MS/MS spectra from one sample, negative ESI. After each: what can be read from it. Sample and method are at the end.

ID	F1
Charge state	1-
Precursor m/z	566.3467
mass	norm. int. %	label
527.3051	3
509.1736	3
506.3255	82	C25H49NO7P- (C2H4O2 lost)
351.7723	3
318.2372	3
281.2485	100	C18H33O2-
224.0699	5	C7H15NO5P-
78.9591	16	O3P-
$$$$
LPC 18:1, C26H52NO7P, [M+HCOO]-; lysophosphatidylcholine by its class-specific fragments. tR 10.1 min. Collision energy 40.

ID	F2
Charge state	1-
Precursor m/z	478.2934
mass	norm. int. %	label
478.2938	24	C23H45NO7P- (precursor)
466.2079	2
330.7089	2
303.8016	3
281.2485	100	C18H33O2-
208.9768	3
196.0383	9	C5H11NO5P-
173.7893	2
140.0120	5	C2H7NO4P-
134.8297	2
78.9590	17	O3P-
54.0765	2
$$$$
lysophosphatidylethanolamine; LPE 18:1; C23H46NO7P; [M-H]-. tR 10.1 min. Collision energy 40.

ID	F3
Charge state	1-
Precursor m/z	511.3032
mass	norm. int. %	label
511.3038	18	C24H48O9P- (precursor)
283.2641	100	C18H35O2-
227.0328	2
171.0063	2
152.9961	13	C3H6O5P-
78.9589	7	O3P-
$$$$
Fragments are those of a lysophosphatidylglycerol. Mass fits LPG 18:0, C24H49O9P, as [M-H]-. tR 10.1 min. Collision energy 40.

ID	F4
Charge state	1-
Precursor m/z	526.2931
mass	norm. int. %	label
526.2934	27	C27H45NO7P- (precursor)
329.2487	100	C22H33O2-
285.2588	9	C21H33-
214.0488	6	C5H13NO6P-
196.0380	15	C5H11NO5P-
152.9957	3
140.0121	9	C2H7NO4P-
78.9591	32	O3P-
59.0138	3
$$$$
Fragments are those of a lysophosphatidylethanolamine. Mass fits LPE 22:5, C27H46NO7P, as [M-H]-. tR 9.9 min. Collision energy 40.

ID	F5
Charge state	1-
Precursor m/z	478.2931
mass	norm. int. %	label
478.2941	7	C23H45NO7P- (precursor)
281.2486	100	C18H33O2-
140.0121	2
78.9591	6	O3P-
$$$$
LPE 18:1, C23H46NO7P, [M-H]-; lysophosphatidylethanolamine by its class-specific fragments. tR 10.0 min. Collision energy 40.

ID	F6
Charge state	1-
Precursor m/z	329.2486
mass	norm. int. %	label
329.2488	100	C22H33O2- (precursor)
303.7941	3
285.2585	22	C21H33- (CO2 lost)
231.2121	5	C17H27- (C5H6O2 lost)
208.9796	3
152.8543	3
111.9405	2
83.0789	2
70.9794	2
59.0137	11	C2H3O2-
$$$$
Ion C22H33O2-, likely [M-H]- of C22H34O2; structure open. tR 10.3 min. Collision energy 40.

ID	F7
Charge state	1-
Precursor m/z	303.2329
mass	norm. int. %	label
303.2330	100	C20H31O2- (precursor)
259.2429	10	C19H31- (CO2 lost)
225.7872	1
205.1969	2	C15H25- (C5H6O2 lost)
202.1059	1
176.9525	1
59.0138	6	C2H3O2-
$$$$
Ion C20H31O2-, likely [M-H]- of C20H32O2; structure open. Likely class: Fatty Acyls. tR 10.2 min. Collision energy 40.

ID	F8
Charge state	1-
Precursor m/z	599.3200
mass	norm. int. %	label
599.3210	100	C27H52O12P- (precursor)
419.2570	6	C21H40O6P-
404.3619	4
403.8820	4
351.1000	3
321.1166	4
315.0492	10	C9H16O10P-
314.2212	3
310.7383	3
310.3076	4
303.7959	6
283.2641	62	C18H35O2-
267.2328	6	C17H31O2-
241.0120	26	C6H10O8P-
208.9759	3
152.9961	59	C3H6O5P-
146.0163	3
133.0496	3
96.9696	14	H2O4P-
89.0400	3	C7H5-
78.9591	59	O3P-
56.0523	4
$$$$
Fragments are those of a lysophosphatidylinositol. Mass fits LPI 18:0, C27H53O12P, as [M-H]-. tR 10.2 min. Collision energy 40.

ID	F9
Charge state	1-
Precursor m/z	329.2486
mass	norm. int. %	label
329.2489	100	C22H33O2- (precursor)
311.2379	1	C22H31O- (H2O lost)
285.2588	9	C21H33- (CO2 lost)
251.2014	1	C16H27O2- (C6H6 lost)
231.2119	2	C17H27- (C5H6O2 lost)
83.0502	1	C5H7O-
71.0139	1	C3H3O2-
59.0138	4	C2H3O2-
$$$$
The ion is C22H33O2-. tR 10.1 min. Collision energy 40.

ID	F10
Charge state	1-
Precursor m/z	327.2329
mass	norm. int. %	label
327.2331	100	C22H31O2- (precursor)
313.1625	6
283.2431	56	C21H31- (CO2 lost)
229.1964	12	C17H25- (C5H6O2 lost)
191.1812	8	C14H23-
67.9428	5
65.9000	5
59.0138	26	C2H3O2-
$$$$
The ion is C22H31O2-. Likely class: Fatty Acyls. May be an in-source fragment. tR 10.3 min. Collision energy 40.

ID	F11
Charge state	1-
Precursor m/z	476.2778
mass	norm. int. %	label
476.2779	23	C23H43NO7P- (precursor)
303.7921	3
279.2329	100	C18H31O2-
214.0490	2
208.9821	2
208.9732	2
196.0381	8	C5H11NO5P-
140.0119	3
78.9590	12	O3P-
$$$$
lysophosphatidylethanolamine; LPE 18:2; C23H44NO7P; [M-H]-. tR 9.9 min. Collision energy 40.

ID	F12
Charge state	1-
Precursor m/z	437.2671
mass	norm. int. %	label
437.2665	8	C21H42O7P- (precursor)
405.2503	5
391.2350	3
255.2329	100	C16H31O2-
78.9590	7	O3P-
$$$$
Ion C21H42O7P-, likely [M-H]- of C21H43O7P; structure open. Likely class: Glycerophospholipids. tR 9.9 min. Collision energy 40.
Candidates for C21H43O7P [M-H]-, with the chance of each: CCCCCCCCCCCCCCCC(=O)OCC(O)COP(=O)(O)OCC (50%) | CCCCCCCCCCCCCCCC(=O)OCC(O)COP(=O)(OC)OC (10%) | CCCCCCCCCCCCCCCC(=O)OC(CO)COP(=O)(O)OCC (in silico) (4%) | not listed (36%)

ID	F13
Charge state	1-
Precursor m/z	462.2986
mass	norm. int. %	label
462.2990	65	C23H45NO6P- (precursor)
265.2528	12	C18H33O-
208.1933	2
196.0382	26	C5H11NO5P-
169.1169	2
166.0280	2
152.9958	3
140.0121	23	C2H7NO4P-
134.0351	2
122.0014	5	C2H5NO3P-
78.9591	100	O3P-
68.9262	2
$$$$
Ion C23H45NO6P-, likely [M-H]- of C23H46NO6P; structure open. Likely class: Glycerophospholipids. tR 10.3 min. Collision energy 40.

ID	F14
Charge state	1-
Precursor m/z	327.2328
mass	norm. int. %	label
327.2331	100	C22H31O2- (precursor)
309.2234	2	C22H29O- (H2O lost)
303.8012	3
283.2431	60	C21H31- (CO2 lost)
270.2117	1
249.1858	2	C16H25O2- (C6H6 lost)
229.1964	14	C17H25- (C5H6O2 lost)
208.9790	3
191.1809	2	C14H23-
189.1651	1	C14H21-
177.1650	2	C13H21-
175.1495	2	C13H19-
163.1493	1	C12H19-
149.1338	2	C11H17-
135.1180	3	C10H15-
133.1026	1	C10H13-
121.1022	2	C9H13-
107.0866	2	C8H11-
83.0503	1	C5H7O-
71.0140	2	C3H3O2-
65.9364	2
59.0138	26	C2H3O2-
$$$$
C22H32O2, seen as [M-H]-: FA 22:6. Class: fatty acid. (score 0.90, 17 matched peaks). tR 10.1 min. Collision energy 40.

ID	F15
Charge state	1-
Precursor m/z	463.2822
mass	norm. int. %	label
463.2831	6	C23H44O7P- (precursor)
281.2486	100	C18H33O2-
199.0379	3
125.0010	2
78.9591	4	O3P-
$$$$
Ion C23H44O7P-, likely [M-H]- of C23H45O7P; structure open. Likely class: Glycerophospholipids. tR 10.0 min. Collision energy 40.
Candidates for C23H45O7P [M-H]-, with the chance of each: CCCCCCCCC=CCCCCCCCC(=O)OCC(O)COP(=O)(O)OCC (49%) | CCCCCCCCC=CCCCCCCCC(=O)OC(CO)COP(=O)(O)OCC (in silico) (5%) | not listed (46%)

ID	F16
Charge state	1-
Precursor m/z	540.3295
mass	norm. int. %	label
480.3096	73	C23H47NO7P- (C2H4O2 lost)
255.2329	100	C16H31O2-
224.0696	7	C7H15NO5P-
168.0433	3
152.9961	4	C3H6O5P-
78.9590	24	O3P-
$$$$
Lipid: LPC 16:0 (C24H50NO7P, [M+HCOO]-). tR 10.0 min. Collision energy 40.

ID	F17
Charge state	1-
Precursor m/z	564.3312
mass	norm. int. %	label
504.3094	53	C25H47NO7P- (C2H4O2 lost)
279.2328	100	C18H31O2-
242.0797	2
224.0696	8	C7H15NO5P-
168.0435	3
152.9961	3
78.9591	16	O3P-
$$$$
[M+HCOO]- of LPC 18:2, C26H50NO7P (rule-based lipid annotation). tR 9.9 min. Collision energy 40.

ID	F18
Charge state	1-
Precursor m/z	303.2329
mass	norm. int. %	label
303.2331	100	C20H31O2- (precursor)
285.2224	1	C20H29O- (H2O lost)
259.2430	11	C19H31- (CO2 lost)
231.2120	1	C17H27- (C3H4O2 lost)
205.1962	3	C15H25- (C5H6O2 lost)
83.0503	1	C5H7O-
71.0138	1	C3H3O2-
59.0138	9	C2H3O2-
$$$$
C20H32O2, seen as [M-H]-: FA 20:4. The chain is known only by its carbons and double bonds. Compound class: fatty acid. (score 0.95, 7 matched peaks). tR 10.0 min. Collision energy 40.

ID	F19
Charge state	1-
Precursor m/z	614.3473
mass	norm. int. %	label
555.3300	3
554.3263	100	C29H49NO7P- (C2H4O2 lost)
453.1868	2
396.9985	3
329.2487	81	C22H33O2-
329.2264	5
328.2770	3
317.3141	2
285.2588	14	C21H33-
242.0803	5	C7H17NO6P-
235.7297	2
224.0691	14	C7H15NO5P-
219.0206	2
168.0435	5	C4H11NO4P-
152.9961	4	C3H6O5P-
95.9550	2
89.0969	2
78.9591	34	O3P-
59.0137	5	C2H3O2-
$$$$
[M+HCOO]- of LPC 22:5, C30H52NO7P (rule-based lipid annotation). tR 10.0 min. Collision energy 40.

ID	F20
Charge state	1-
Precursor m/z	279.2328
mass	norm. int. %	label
279.2330	100	C18H31O2- (precursor)
261.2227	1	C18H29O- (H2O lost)
208.9743	1
59.0137	1	C2H3O2-
$$$$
The ion is C18H31O2-. Likely class: Fatty Acyls. May be an in-source fragment. tR 10.1 min. Collision energy 40.

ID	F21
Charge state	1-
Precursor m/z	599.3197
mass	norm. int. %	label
599.3206	90	C27H52O12P- (precursor)
315.0485	17	C9H16O10P-
283.2641	75	C18H35O2-
241.0117	28	C6H10O8P-
223.0011	13	C6H8O7P-
171.0068	2
152.9960	100	C3H6O5P-
96.9697	15	H2O4P-
78.9590	57	O3P-
$$$$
[M-H]- of LPI 18:0, C27H53O12P (rule-based lipid annotation). tR 10.0 min. Collision energy 40.

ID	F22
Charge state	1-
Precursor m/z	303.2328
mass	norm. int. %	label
303.2330	100	C20H31O2- (precursor)
285.2228	1	C20H29O- (H2O lost)
259.2430	9	C19H31- (CO2 lost)
231.2124	1	C17H27- (C3H4O2 lost)
205.1960	2	C15H25- (C5H6O2 lost)
71.0140	1	C3H3O2-
64.0582	1
59.0138	5	C2H3O2-
$$$$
Lipid FA 20:4 (C20H32O2, [M-H]-), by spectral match. Belongs to fatty acid. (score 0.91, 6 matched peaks). tR 10.1 min. Collision energy 40.

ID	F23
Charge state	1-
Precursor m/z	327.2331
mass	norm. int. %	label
327.2332	100	C22H31O2- (precursor)
303.7944	3
289.8427	3
283.2432	56	C21H31- (CO2 lost)
282.7815	3
260.8259	3
229.1962	15	C17H25- (C5H6O2 lost)
222.1270	3
208.9832	3
177.1652	5	C13H21-
121.1027	3	C9H13-
59.0138	15	C2H3O2-
$$$$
Lipid FA 22:6 (C22H32O2, [M-H]-); chains and positions are not fixed. tR 10.2 min. Collision energy 40.

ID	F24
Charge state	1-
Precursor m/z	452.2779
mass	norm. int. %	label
452.2776	7	C21H43NO7P- (precursor)
255.2329	100	C16H31O2-
214.0486	2
78.9591	5	O3P-
$$$$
Fragments are those of a lysophosphatidylethanolamine. Mass fits LPE 16:0, C21H44NO7P, as [M-H]-. tR 9.9 min. Collision energy 40.

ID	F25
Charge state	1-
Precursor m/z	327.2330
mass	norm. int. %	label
327.2332	100	C22H31O2- (precursor)
323.9898	3
303.7972	5
283.2431	66	C21H31- (CO2 lost)
233.2804	3
229.1958	11	C17H25- (C5H6O2 lost)
215.9909	2
208.9775	3
204.0410	2
161.1339	3
127.0979	3
121.1023	3	C9H13-
107.0867	2
67.9164	2
59.0138	30	C2H3O2-
$$$$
Lipid FA 22:6 (C22H32O2, [M-H]-); chains and positions are not fixed. tR 10.1 min. Collision energy 40.

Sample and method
Sample origin: Homo sapiens
MS platform: Thermo Q Exactive HF-X Orbitrap
Method: reversed phase C18, negative mode
Material: monocytes (cultured cells)
Treatment: beta-glucan plus physiologic carbon sources
Sample metadata: sample source: Cultured cells; chromatography: Reversed phase; ACQUITY UPLC BEH C18 (100 x 2.1mm,1.7um)
Project: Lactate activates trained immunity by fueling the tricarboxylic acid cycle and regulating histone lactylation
